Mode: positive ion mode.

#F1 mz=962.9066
TALL:
962.908 [C61H120NO6+ precursor]; 689.642 [C45H85O4+]; 577.517 [C37H69O4+]; 663.627 [C43H83O4+]
SHORT:
661.613 [C43H81O4+]; 605.549 [C39H73O4+]; 633.579 [C41H77O4+]; 549.488; 691.660; 945.877
What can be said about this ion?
Level 3: TG 58:1 | C61H116O6 | [M+NH4]+. It comes off at 690 s.

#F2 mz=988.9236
TALL:
988.924 [C63H122NO6+ precursor]; 689.643 [C45H85O4+]
MEDIUM:
603.534 [C39H71O4+]
SHORT:
575.503 [C37H67O4+]; 715.661 [C47H87O4+]; 691.660 [C45H87O4+]; 687.628 [C45H83O4+]; 717.675 [C47H89O4+]; 971.901; 661.610; 631.566
Best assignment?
Lipid: TG 60:2 (C63H118O6, [M+NH4]+). It comes off at 694 s.

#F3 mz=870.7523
TALL:
870.751 [C55H100NO6+ precursor]
MEDIUM:
573.487 [C37H65O4+]; 599.503 [C39H67O4+]; 853.727 [C55H97O6+ loss of NH3]; 575.505 [C37H67O4+]
SHORT:
783.575; 597.489 [C39H65O4+]; 549.485 [C35H65O4+]; 812.614; 571.470 [C37H63O4+]; 184.073; 601.514; 577.519 [C37H69O4+]; 625.516 [C41H69O4+]; 603.531 [C39H71O4+]; 547.476 [C35H63O4+]; 810.658; 261.222 [C18H29O+]; 313.276; 782.556; 337.274; 287.235
What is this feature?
Lipid: TG 52:5 (C55H96O6, [M+NH4]+). Sum composition; the individual chains are not resolved. It comes off at 700 s.

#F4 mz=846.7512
TALL:
846.753 [C53H100NO6+ precursor]; 575.502 [C37H67O4+]
MEDIUM:
549.486 [C35H65O4+]; 573.487 [C37H65O4+]; 547.471 [C35H63O4+]; 601.517 [C39H69O4+]
SHORT:
759.573; 788.614; 829.723 [C53H97O6+ loss of NH3]; 603.534 [C39H71O4+]; 184.072; 577.517; 263.238; 758.577
Which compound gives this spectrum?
[M+NH4]+ of TG 50:3, C53H96O6 (rule-based lipid annotation). It comes off at 705 s.

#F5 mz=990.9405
TALL:
990.941 [C63H124NO6+ precursor]
MEDIUM:
691.659 [C45H87O4+]; 717.675 [C47H89O4+]; 577.519 [C37H69O4+]; 689.642 [C45H85O4+]; 605.550 [C39H73O4+]
SHORT:
661.611 [C43H81O4+]; 908.772; 633.577; 549.485; 905.753; 973.918
What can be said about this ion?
Lipid: TG 60:1 (C63H120O6, [M+NH4]+). It comes off at 708 s.

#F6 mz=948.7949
TALL:
948.797 [C61H106NO6+ precursor]; 649.645
MEDIUM:
675.664 [C45H87O3+]; 603.532 [C39H71O4+]; 647.633 [C43H83O3+]; 649.515 [C43H69O4+]
SHORT:
931.902; 621.618 [C41H81O3+]; 601.516 [C39H69O4+]; 931.774 [C61H103O6+ loss of NH3]; 619.598; 605.545; 577.518 [C37H69O4+]; 651.536 [C43H71O4+]; 593.584 [C39H77O3+]; 579.528; 591.564; 369.349 [C27H45+]; 627.534 [C41H71O4+]; 633.584 [C41H77O4+]; 311.236 [C22H31O+]; 599.504; 563.533; 88.113; 879.741; 661.610; 339.278; 565.543
What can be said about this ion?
Level 3: TG 58:8 | C61H102O6 | [M+NH4]+. It comes off at 716 s.

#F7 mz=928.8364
TALL:
928.827 [C59H110NO6+ precursor]
MEDIUM:
629.548 [C41H73O4+]
SHORT:
601.518 [C39H69O4+]; 603.533 [C39H71O4+]; 631.565 [C41H75O4+]; 911.803 [C59H107O6+ loss of NH3]; 627.531; 605.544; 628.536; 604.533 [C38H70NO4+]; 607.561; 655.560; 577.519 [C37H69O4+]; 893.793 [C59H105O5+ loss of H2O + NH3]; 606.553; 893.644
What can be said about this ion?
[M+NH4]+ of TG 56:4, C59H106O6 (rule-based lipid annotation). Only the total of carbons and double bonds is known. It comes off at 832 s.

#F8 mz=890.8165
TALL:
890.807
MEDIUM:
591.535 [C38H71O4+]; 603.534 [C39H71O4+]; 808.582
SHORT:
577.519 [C37H69O4+]; 832.585; 617.547 [C40H73O4+]; 617.517; 605.551 [C39H73O4+]; 59.063; 789.630; 590.525; 759.567; 805.559; 575.510; 873.762; 184.071; 749.506; 593.526; 592.542; 846.539; 339.290; 625.508; 602.523; 589.516; 873.710
What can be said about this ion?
Level 3: TG 53:2 | C56H104O6 | [M+NH4]+. It comes off at 929 s.

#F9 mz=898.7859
TALL:
898.782 [C57H104NO6+ precursor]
MEDIUM:
601.518 [C39H69O4+]; 599.503 [C39H67O4+]; 881.758 [C57H101O6+ loss of NH3]
SHORT:
577.517 [C37H69O4+]; 625.518 [C41H69O4+]; 603.536 [C39H71O4+]; 575.503 [C37H67O4+]; 811.605; 627.532 [C41H71O4+]; 863.749 [C57H99O5+ loss of H2O + NH3]; 339.289 [C21H39O3+]; 287.236
What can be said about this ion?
Lipid: TG 54:5 (C57H100O6, [M+NH4]+). It comes off at 961 s.

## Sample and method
Run type: pooled QC
Method: positive mode
Project: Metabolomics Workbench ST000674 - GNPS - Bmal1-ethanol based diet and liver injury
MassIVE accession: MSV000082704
